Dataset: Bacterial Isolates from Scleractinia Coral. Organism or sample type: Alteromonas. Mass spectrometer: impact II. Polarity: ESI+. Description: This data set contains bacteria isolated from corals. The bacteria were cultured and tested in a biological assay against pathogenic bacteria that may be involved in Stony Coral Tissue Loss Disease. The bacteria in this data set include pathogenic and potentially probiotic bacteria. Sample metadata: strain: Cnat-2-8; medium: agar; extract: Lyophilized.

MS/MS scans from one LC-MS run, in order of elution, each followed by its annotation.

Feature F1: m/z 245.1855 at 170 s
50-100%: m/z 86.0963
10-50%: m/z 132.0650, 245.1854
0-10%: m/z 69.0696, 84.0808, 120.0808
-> Ion C12H25N2O3+, likely [M+H]+ of C12H24N2O3; structure open. Class: Carboxylic acids and derivatives.
Assigned peaks: 245.1854 = precursor; 132.0650 = C5H10NO3+ loss of C7H15N; 120.0808 = C8H10N+ loss of C4H15NO3; 86.0963 = C5H12N+ loss of C7H13NO3; 84.0808 = C5H10N+ loss of C7H15NO3; 69.0696 = C5H9+ loss of C7H16N2O3

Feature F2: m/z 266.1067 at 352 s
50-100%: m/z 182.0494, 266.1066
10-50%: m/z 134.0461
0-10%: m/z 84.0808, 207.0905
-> Ion C11H16N5OS+, likely [M+H]+ of C11H15N5OS; structure open. Class: Imidazopyrimidines.
Chance of each structure for C11H15N5OS [M+H]+: 34% CSc1nc(NCC=C(C)CO)c2[nH]cnc2n1; 6% 2-methylsulfanyl-9-(oxan-2-yl)purin-6-amine, CSc1nc(N)c2ncn(C3CCCCO3)c2n1; 5% C=C(C)CC(O)Nc1nc(SC)nc2nc[nH]c12; 55% other
Assigned peaks: 266.1066 = precursor; 182.0494 = C6H8N5S+ loss of C5H8O; 134.0461 = C5H4N5+ loss of C6H12OS; 84.0808 = C5H10N+ loss of C6H6N4OS

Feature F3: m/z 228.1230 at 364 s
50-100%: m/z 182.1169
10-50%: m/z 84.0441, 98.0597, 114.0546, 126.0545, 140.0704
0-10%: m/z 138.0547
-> Ion C11H18NO4+, likely [M+H]+ of C11H17NO4; structure open. Class: Carboxylic acids and derivatives.
Chance of each structure for C11H17NO4 [M+H]+: 14% 2-(2,6-dioxopiperidin-1-yl)-4-methylpentanoic acid, CC(C)CC(C(=O)O)N1C(=O)CCCC1=O; 14% 2-(2,6-dioxopiperidin-1-yl)-3-methylpentanoic acid, CCC(C)C(C(=O)O)N1C(=O)CCCC1=O; 8% 2-(2,6-dioxopiperidin-1-yl)hexanoic acid, CCCCC(C(=O)O)N1C(=O)CCCC1=O; 64% other
Assigned peaks: 182.1169 = C10H16NO2+ loss of CH2O2; 140.0704 = C7H10NO2+ loss of C4H8O2; 138.0547 = C7H8NO2+ loss of C4H10O2; 126.0545 = C6H8NO2+ loss of C5H10O2; 114.0546 = C5H8NO2+ loss of C6H10O2; 98.0597 = C5H8NO+ loss of C6H10O3; 84.0441 = C4H6NO+ loss of C7H12O3

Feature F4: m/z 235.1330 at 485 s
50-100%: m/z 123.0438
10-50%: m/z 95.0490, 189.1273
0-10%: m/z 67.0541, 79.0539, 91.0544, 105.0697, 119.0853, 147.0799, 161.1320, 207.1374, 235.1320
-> Composition C14H19O3+; not identified further.
Assigned peaks: 235.1320 = precursor; 207.1374 = C13H19O2+ loss of CO; 189.1273 = C13H17O+ loss of CH2O2; 161.1320 = C12H17+ loss of C2H2O3; 147.0799 = C10H11O+ loss of C4H8O2; 123.0438 = C7H7O2+ loss of C7H12O; 119.0853 = C9H11+ loss of C5H8O3; 105.0697 = C8H9+ loss of C6H10O3; 95.0490 = C6H7O+ loss of C8H12O2; 91.0544 = C7H7+ loss of C7H12O3; 79.0539 = C6H7+ loss of C8H12O3; 67.0541 = C5H7+ loss of C9H12O3

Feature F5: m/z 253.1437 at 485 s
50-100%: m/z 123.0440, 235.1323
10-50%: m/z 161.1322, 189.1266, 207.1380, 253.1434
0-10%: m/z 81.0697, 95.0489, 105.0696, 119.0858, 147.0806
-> Composition C14H21O4+; not identified further.
Assigned peaks: 253.1434 = precursor; 235.1323 = C14H19O3+ loss of H2O; 207.1380 = C13H19O2+ loss of CH2O2; 189.1266 = C13H17O+ loss of CH2O2 + H2O; 161.1322 = C12H17+ loss of C2H4O4; 147.0806 = C10H11O+ loss of C4H10O3; 123.0440 = C7H7O2+ loss of C7H14O2; 119.0858 = C9H11+ loss of C5H10O4; 105.0696 = C8H9+ loss of C6H12O4; 95.0489 = C6H7O+ loss of C8H14O3; 81.0697 = C6H9+ loss of C8H12O4

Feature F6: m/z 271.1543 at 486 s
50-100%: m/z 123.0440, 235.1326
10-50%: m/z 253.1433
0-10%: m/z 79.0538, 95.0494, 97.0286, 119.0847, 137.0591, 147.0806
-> Best ion formula, uncertain: C14H23O5+.
Assigned peaks: 253.1433 = C14H21O4+ loss of H2O; 235.1326 = C14H19O3+ loss of 2 H2O; 147.0806 = C10H11O+ loss of C4H12O4; 137.0591 = C8H9O2+ loss of C6H14O3; 123.0440 = C7H7O2+ loss of C7H16O3; 119.0847 = C9H11+ loss of C5H12O5; 97.0286 = C5H5O2+ loss of C9H18O3; 95.0494 = C6H7O+ loss of C8H16O4; 79.0538 = C6H7+ loss of C8H16O5

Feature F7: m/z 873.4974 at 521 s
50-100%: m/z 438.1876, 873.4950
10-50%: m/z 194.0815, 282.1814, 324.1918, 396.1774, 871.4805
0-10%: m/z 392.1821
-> Unassigned.

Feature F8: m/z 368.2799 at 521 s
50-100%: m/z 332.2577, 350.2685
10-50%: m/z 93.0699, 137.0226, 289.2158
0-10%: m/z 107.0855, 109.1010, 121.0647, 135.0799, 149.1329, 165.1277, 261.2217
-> Composition C21H38NO4+; not identified further.
Assigned peaks: 350.2685 = C21H36NO3+ loss of H2O; 332.2577 = C21H34NO2+ loss of 2 H2O; 289.2158 = C19H29O2+ loss of C2H9NO2; 261.2217 = C18H29O+ loss of C3H9NO3; 165.1277 = C11H17O+; 149.1329 = C11H17+; 137.0226 = C7H5O3+; 135.0799 = C9H11O+; 121.0647 = C8H9O+; 109.1010 = C8H13+; 107.0855 = C8H11+; 93.0699 = C7H9+

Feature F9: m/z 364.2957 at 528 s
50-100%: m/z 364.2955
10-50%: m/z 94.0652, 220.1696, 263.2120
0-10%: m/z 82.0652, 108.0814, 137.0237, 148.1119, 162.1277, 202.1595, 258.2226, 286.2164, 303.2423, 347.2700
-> Best ion formula, uncertain: C21H38N3O2+.
Assigned peaks: 364.2955 = precursor; 347.2700 = C21H35N2O2+ loss of NH3; 303.2423 = C19H31N2O+ loss of C2H7NO; 286.2164 = C19H28NO+ loss of C2H10N2O; 263.2120 = C16H27N2O+ loss of C5H11NO; 220.1696 = C14H22NO+ loss of C7H16N2O; 202.1595 = C14H20N+ loss of C7H18N2O2; 162.1277 = C11H16N+; 148.1119 = C10H14N+; 108.0814 = C7H10N+; 94.0652 = C6H8N+; 82.0652 = C5H8N+

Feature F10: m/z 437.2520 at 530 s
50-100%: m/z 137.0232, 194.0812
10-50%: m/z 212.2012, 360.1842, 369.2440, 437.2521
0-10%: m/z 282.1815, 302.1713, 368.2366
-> No confident match or formula.

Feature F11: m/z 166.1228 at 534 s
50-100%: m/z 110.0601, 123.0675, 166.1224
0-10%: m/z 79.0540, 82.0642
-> Composition C10H16NO+; not identified further.
Assigned peaks: 166.1224 = precursor; 123.0675 = C7H9NO+•; 110.0601 = C6H8NO+ loss of C4H8; 82.0642 = C5H8N+ loss of C5H8O; 79.0540 = C6H7+ loss of C4H9NO

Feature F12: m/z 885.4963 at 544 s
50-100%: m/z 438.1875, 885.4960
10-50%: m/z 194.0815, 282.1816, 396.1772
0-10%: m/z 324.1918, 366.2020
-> No annotation.

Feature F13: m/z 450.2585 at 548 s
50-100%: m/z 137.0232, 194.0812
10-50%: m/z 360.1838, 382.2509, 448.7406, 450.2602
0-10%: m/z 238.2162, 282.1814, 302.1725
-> Not annotated.

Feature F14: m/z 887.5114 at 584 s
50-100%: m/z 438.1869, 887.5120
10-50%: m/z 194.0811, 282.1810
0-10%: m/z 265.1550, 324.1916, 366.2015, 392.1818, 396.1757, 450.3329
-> Not annotated.

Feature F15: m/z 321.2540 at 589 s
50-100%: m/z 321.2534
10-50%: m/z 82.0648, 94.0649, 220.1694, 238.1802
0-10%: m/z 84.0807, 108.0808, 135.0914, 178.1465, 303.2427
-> Best ion formula, uncertain: C19H33N2O2+.
Assigned peaks: 321.2534 = precursor; 303.2427 = C19H31N2O+ loss of H2O; 238.1802 = C14H24NO2+ loss of C5H9N; 220.1694 = C14H22NO+ loss of C5H11NO; 178.1465 = C11H18N2+•; 135.0914 = C8H11N2+ loss of C11H22O2; 108.0808 = C7H10N+; 94.0649 = C6H8N+; 84.0807 = C5H10N+; 82.0648 = C5H8N+

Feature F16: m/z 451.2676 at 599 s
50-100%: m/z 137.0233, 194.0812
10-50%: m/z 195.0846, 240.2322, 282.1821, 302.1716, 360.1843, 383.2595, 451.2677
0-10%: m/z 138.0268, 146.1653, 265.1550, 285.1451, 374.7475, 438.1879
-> No annotation.

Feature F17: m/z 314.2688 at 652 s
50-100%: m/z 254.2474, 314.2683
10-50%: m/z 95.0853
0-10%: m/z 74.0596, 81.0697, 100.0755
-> Composition C18H36NO3+; not identified further.
Assigned peaks: 314.2683 = precursor; 254.2474 = C16H32NO+ loss of C2H4O2; 100.0755 = C5H10NO+; 95.0853 = C7H11+; 81.0697 = C6H9+; 74.0596 = C3H8NO+

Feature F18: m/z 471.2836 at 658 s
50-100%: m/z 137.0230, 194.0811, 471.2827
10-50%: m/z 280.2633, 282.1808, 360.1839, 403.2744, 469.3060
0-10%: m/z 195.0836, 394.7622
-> Not annotated.

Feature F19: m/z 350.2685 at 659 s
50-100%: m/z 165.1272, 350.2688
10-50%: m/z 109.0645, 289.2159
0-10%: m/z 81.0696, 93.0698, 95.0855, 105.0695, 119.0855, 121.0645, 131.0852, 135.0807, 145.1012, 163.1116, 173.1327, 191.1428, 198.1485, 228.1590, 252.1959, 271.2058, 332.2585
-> Composition C21H36NO3+; not identified further.
Assigned peaks: 350.2688 = precursor; 332.2585 = C21H34NO2+ loss of H2O; 289.2159 = C19H29O2+ loss of C2H7NO; 271.2058 = C19H27O+ loss of C2H9NO2; 252.1959 = C15H26NO2+ loss of C6H10O; 228.1590 = C12H22NO3+ loss of C9H14; 198.1485 = C11H20NO2+ loss of C10H16O; 191.1428 = C13H19O+ loss of C8H17NO2; 173.1327 = C13H17+ loss of C8H19NO3; 165.1272 = C11H17O+ loss of C10H19NO2; 163.1116 = C11H15O+ loss of C10H21NO2; 145.1012 = C11H13+; 135.0807 = C9H11O+; 131.0852 = C10H11+; 121.0645 = C8H9O+; 119.0855 = C9H11+; 109.0645 = C7H9O+; 105.0695 = C8H9+; 95.0855 = C7H11+; 93.0698 = C7H9+; 81.0696 = C6H9+

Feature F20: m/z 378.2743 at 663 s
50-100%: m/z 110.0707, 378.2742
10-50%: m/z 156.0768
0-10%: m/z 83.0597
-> Ion C21H36N3O3+, likely [M+H]+ of C21H35N3O3; structure open. Class: Carboxylic acids and derivatives.
Assigned peaks: 378.2742 = precursor; 156.0768 = C6H10N3O2+; 110.0707 = C5H8N3+; 83.0597 = C4H7N2+
